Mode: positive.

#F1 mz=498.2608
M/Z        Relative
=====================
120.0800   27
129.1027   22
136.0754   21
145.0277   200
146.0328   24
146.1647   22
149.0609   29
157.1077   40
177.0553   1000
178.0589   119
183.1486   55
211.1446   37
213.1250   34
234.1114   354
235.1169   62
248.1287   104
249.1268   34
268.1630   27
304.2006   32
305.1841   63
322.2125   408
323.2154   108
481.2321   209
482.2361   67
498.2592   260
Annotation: Ion C27H36N3O6+, likely [M+H]+ of C27H35N3O6; structure open. Likely class: Cinnamic acids and derivatives. Elutes at 239 s.
Peaks:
498.2592: C27H36N3O6+ (precursor)
322.2125: C17H28N3O3+
248.1287: C14H18NO3+
177.0553: C10H9O3+
Structure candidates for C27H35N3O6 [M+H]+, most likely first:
COc1cc(C=CC(=O)NCCCCN(CCCN)C(=O)C=Cc2ccc(O)c(OC)c2)ccc1O: 0.24
Di-feruloyl-spermidine, COc1cc(C=CC(=O)NCCCCNCCCNC(=O)C=Cc2ccc(O)c(OC)c2)ccc1O: 0.11
COc1cc(C=CC(=O)NCCCN(CCCCN)C(=O)C=Cc2ccc(O)c(OC)c2)ccc1O: 0.10
something else: 0.55

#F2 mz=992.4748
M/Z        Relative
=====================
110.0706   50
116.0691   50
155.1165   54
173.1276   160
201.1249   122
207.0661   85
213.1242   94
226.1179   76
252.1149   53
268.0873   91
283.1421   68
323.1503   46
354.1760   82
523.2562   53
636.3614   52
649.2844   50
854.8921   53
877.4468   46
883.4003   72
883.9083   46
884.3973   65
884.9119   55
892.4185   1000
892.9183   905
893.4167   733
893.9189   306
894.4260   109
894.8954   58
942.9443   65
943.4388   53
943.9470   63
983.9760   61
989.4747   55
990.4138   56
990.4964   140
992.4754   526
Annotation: No confident match or formula. Elutes at 254 s.

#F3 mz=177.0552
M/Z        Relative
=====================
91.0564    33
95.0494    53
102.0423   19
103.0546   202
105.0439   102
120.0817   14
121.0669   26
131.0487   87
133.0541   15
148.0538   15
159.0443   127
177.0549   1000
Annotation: Ion C10H9O3+, likely [M+H]+ of C10H8O3; structure open. Elutes at 261 s.
Peaks:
177.0549: C10H9O3+ (precursor)
159.0443: C10H7O2+ loss of H2O
131.0487: C9H7O+ loss of CH2O2
103.0546: C8H7+ loss of C2H2O3
95.0494: C6H7O+ loss of C4H2O2

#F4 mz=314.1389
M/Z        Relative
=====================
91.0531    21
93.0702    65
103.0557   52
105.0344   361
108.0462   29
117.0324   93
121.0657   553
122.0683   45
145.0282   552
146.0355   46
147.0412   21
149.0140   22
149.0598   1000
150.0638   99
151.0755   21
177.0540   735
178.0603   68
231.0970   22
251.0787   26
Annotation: Ion formula C18H20NO4+; adduct and structure open. Likely class: Phenols. Elutes at 265 s.
Peaks:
177.0540: C10H9O3+
149.0598: C9H9O2+
145.0282: C9H5O2+
121.0657: C8H9O+
105.0344: C7H5O+
93.0702: C7H9+

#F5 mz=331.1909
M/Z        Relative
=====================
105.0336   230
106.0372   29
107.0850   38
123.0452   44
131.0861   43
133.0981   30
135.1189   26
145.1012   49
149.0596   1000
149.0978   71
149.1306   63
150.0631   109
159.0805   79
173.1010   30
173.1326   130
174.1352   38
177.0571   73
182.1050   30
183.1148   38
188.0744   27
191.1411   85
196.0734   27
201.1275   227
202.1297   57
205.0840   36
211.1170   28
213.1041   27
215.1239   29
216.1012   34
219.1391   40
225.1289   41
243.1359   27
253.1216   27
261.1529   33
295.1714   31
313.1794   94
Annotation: Ion formula C20H27O4+; adduct and structure open. Elutes at 267 s.
Peaks:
313.1794: C20H25O3+ loss of H2O
201.1275: C14H17O+
173.1326: C13H17+
159.0805: C11H11O+
149.0596: C9H9O2+
145.1012: C11H13+
131.0861: C10H11+
123.0452: C7H7O2+
105.0336: C7H5O+

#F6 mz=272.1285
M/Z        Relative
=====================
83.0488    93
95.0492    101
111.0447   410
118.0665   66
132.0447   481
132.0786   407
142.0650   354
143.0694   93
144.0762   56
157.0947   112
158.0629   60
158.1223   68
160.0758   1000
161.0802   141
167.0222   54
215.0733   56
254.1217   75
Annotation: Ion C16H18NO3+, likely [M+H]+ of C16H17NO3; structure open. Elutes at 283 s.
Peaks:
160.0758: C10H10NO+
142.0650: C10H8N+
132.0447: C8H6NO+
111.0447: C6H7O2+
95.0492: C6H7O+
83.0488: C5H7O+

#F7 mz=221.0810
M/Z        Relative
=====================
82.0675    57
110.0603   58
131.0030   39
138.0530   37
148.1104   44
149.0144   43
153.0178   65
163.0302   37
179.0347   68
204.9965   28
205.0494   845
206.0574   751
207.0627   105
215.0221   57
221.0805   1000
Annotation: Ion C12H13O4+, likely [M+H]+ of C12H12O4; structure open. Likely class: Benzopyrans. Elutes at 316 s.
Peaks:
221.0805: C12H13O4+ (precursor)
206.0574: C11H10O4+•
205.0494: C11H9O4+ loss of CH4
179.0347: C9H7O4+ loss of C3H6
153.0178: C7H5O4+ loss of C5H8
Structure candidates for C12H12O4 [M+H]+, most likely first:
5,7-Dihydroxy-2-isopropylchromone, CC(C)c1cc(=O)c2c(O)cc(O)cc2o1: 0.42
7-methyl-2-propan-2-ylpyrano[4,3-b]pyran-4,5-dione, Cc1cc2oc(C(C)C)cc(=O)c2c(=O)o1: 0.05
Eugenitin, COc1cc2oc(C)cc(=O)c2c(O)c1C: 0.03
something else: 0.50

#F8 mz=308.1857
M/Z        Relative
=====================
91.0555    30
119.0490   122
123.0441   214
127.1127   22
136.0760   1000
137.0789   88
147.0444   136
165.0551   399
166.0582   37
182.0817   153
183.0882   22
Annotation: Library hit: Tyr-C8:0; C17H25NO4; [M+H]+; CCCCCCCC(=O)NC(Cc1ccc(O)cc1)C(=O)O. Compound class: Carboxylic acids and derivatives. Elutes at 318 s.
Peaks:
182.0817: C9H12NO3+
165.0551: C9H9O3+
147.0444: C9H7O2+
136.0760: C8H10NO+ tyrosine immonium
127.1127: C8H15O+
123.0441: C7H7O2+
119.0490: C8H7O+

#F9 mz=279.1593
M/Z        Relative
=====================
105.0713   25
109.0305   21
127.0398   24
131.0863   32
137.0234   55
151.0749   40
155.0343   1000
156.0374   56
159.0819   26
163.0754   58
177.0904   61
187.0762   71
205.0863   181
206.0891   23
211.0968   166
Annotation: Ion C16H23O4+, likely [M+H]+ of C16H22O4; structure open. Elutes at 321 s.
Peaks:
211.0968: C11H15O4+ loss of C5H8
205.0863: C12H13O3+ loss of C4H10O
177.0904: C11H13O2+
163.0754: C10H11O2+
155.0343: C7H7O4+
137.0234: C7H5O3+
Structure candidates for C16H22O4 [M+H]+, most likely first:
CC(C)=CCC1=C(O)C(O)(CC=C(C)C)C(=O)CC1=O: 0.58
something else: 0.42

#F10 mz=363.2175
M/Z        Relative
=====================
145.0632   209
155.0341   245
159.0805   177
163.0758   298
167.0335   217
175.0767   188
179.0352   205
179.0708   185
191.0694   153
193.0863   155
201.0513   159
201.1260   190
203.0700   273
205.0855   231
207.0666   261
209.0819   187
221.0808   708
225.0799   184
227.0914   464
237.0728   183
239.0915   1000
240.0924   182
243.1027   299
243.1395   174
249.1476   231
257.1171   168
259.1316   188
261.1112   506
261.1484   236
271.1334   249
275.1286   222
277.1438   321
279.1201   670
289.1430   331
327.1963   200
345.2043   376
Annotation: Ion C21H31O5+, likely [M+H]+ of C21H30O5; structure open. Elutes at 323 s.
Peaks:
327.1963: C21H27O3+ loss of 2 H2O
289.1430: C17H21O4+ loss of C4H10O
277.1438: C16H21O4+ loss of C5H10O
275.1286: C16H19O4+ loss of C5H12O
261.1484: C16H21O3+
239.0915: C12H15O5+
227.0914: C11H15O5+
221.0808: C12H13O4+
209.0819: C11H13O4+
207.0666: C11H11O4+
205.0855: C12H13O3+
203.0700: C12H11O3+
193.0863: C11H13O3+
179.0708: C10H11O3+
179.0352: C9H7O4+
175.0767: C11H11O2+
167.0335: C8H7O4+
163.0758: C10H11O2+
159.0805: C11H11O+
155.0341: C7H7O4+
Structure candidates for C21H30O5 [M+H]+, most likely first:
Isohumulone, CC(C)=CCC(=O)C1(O)C(O)=C(C(=O)CC(C)C)C(=O)C1CC=C(C)C: 0.32
CCC(C)C(=O)C1=C(O)C(O)(C(=O)CC=C(C)C)C(CC=C(C)C)C1=O: 0.12
something else: 0.56

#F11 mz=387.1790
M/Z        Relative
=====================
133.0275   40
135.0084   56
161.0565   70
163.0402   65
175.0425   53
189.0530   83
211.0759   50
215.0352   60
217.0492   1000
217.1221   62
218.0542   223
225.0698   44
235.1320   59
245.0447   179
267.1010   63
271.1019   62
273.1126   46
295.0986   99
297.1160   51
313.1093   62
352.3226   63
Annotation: Ion C20H28NaO6+, likely [M+Na]+ of C20H28O6; structure open. This ion alone may not settle the call. Elutes at 330 s.
Peaks:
273.1126: C16H17O4+
217.1221: C14H17O2+
217.0492: C12H9O4+
211.0759: C14H11O2+
189.0530: C9H10NaO3+
163.0402: C9H7O3+

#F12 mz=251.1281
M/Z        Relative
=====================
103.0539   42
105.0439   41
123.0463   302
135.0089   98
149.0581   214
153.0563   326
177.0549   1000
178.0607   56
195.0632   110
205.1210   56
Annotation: No confident match or formula. Elutes at 348 s.

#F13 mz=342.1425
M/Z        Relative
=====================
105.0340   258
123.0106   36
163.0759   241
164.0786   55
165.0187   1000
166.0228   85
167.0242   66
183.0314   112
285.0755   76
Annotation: Unassigned. Elutes at 363 s.

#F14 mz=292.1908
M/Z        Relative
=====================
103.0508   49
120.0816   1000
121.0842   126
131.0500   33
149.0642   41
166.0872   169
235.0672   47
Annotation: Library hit: Phe-C8:0; C17H25NO3; [M+H]+; CCCCCCCC(=O)NC(Cc1ccccc1)C(=O)O. Elutes at 367 s.
Peaks:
166.0872: C9H12NO2+
131.0500: C9H7O+
120.0816: C8H10N+ phenylalanine immonium

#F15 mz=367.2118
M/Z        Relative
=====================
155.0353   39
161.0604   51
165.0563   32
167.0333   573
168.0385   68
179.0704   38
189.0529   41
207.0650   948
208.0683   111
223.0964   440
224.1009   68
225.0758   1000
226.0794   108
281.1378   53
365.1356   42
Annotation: Ion C20H31O6+, likely [M+H]+ of C20H30O6; structure open. Elutes at 379 s.
Peaks:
225.0758: C11H13O5+
223.0964: C12H15O4+
207.0650: C11H11O4+
167.0333: C8H7O4+
161.0604: C10H9O2+

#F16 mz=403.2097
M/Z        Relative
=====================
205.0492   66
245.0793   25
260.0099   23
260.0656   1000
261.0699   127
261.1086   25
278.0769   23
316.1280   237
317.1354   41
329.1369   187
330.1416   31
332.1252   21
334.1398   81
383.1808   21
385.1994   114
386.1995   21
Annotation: Ion C21H32NaO6+, likely [M+Na]+ of C21H32O6; structure open. Elutes at 396 s.
Peaks:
385.1994: C21H30NaO5+ loss of H2O
329.1369: C17H22NaO5+ loss of C4H10O
316.1280: C16H21NaO5+•
260.0656: C12H13NaO5+•
205.0492: C11H9O4+

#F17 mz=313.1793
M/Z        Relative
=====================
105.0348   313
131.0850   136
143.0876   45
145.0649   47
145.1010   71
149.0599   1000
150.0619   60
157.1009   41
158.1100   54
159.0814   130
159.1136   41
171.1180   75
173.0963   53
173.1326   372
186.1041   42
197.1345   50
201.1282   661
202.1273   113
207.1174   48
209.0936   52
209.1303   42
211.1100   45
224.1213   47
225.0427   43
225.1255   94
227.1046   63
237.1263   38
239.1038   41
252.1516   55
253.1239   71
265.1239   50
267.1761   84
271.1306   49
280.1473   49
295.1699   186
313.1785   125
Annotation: Ion formula C20H25O3+; adduct and structure open. Elutes at 399 s.
Peaks:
313.1785: C20H25O3+ (precursor)
295.1699: C20H23O2+ loss of H2O
207.1174: C16H15+
201.1282: C14H17O+
173.1326: C13H17+
173.0963: C12H13O+
171.1180: C13H15+
159.0814: C11H11O+
157.1009: C12H13+
149.0599: C9H9O2+
145.1010: C11H13+
145.0649: C10H9O+
131.0850: C10H11+

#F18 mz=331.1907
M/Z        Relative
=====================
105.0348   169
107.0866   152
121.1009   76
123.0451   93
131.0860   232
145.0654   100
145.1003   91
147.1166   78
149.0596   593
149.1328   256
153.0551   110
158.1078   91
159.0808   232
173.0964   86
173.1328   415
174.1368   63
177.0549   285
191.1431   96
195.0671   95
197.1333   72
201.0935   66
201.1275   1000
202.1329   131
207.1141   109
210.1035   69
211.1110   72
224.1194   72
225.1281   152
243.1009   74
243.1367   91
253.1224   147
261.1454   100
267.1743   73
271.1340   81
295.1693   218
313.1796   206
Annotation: Ion formula C20H27O4+; adduct and structure open. Elutes at 400 s.
Peaks:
313.1796: C20H25O3+ loss of H2O
295.1693: C20H23O2+ loss of 2 H2O
271.1340: C17H19O3+ loss of C3H8O
267.1743: C19H23O+ loss of CH2O2 + H2O
253.1224: C17H17O2+ loss of C3H10O2
225.1281: C16H17O+
201.1275: C14H17O+
197.1333: C15H17+
191.1431: C13H19O+
177.0549: C10H9O3+
173.1328: C13H17+
173.0964: C12H13O+
159.0808: C11H11O+
153.0551: C8H9O3+
149.1328: C11H17+
149.0596: C9H9O2+
147.1166: C11H15+
145.0654: C10H9O+
131.0860: C10H11+
123.0451: C7H7O2+
121.1009: C9H13+
107.0866: C8H11+

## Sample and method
Source given for the study: food fermentation metagenome
MS platform: maXis
Preparation in this study: Ethanol extraction of fermented liquids; C18 reversed-phase UHPLC, Bruker maXis Impact, positive polarity LC-MS/MS.
This injection: method: C18 RP-UHPLC, positive mode, maXis Impact; extract: ethanol
Study: GFOP - Food - Plate3 fermentedLQ
Accession: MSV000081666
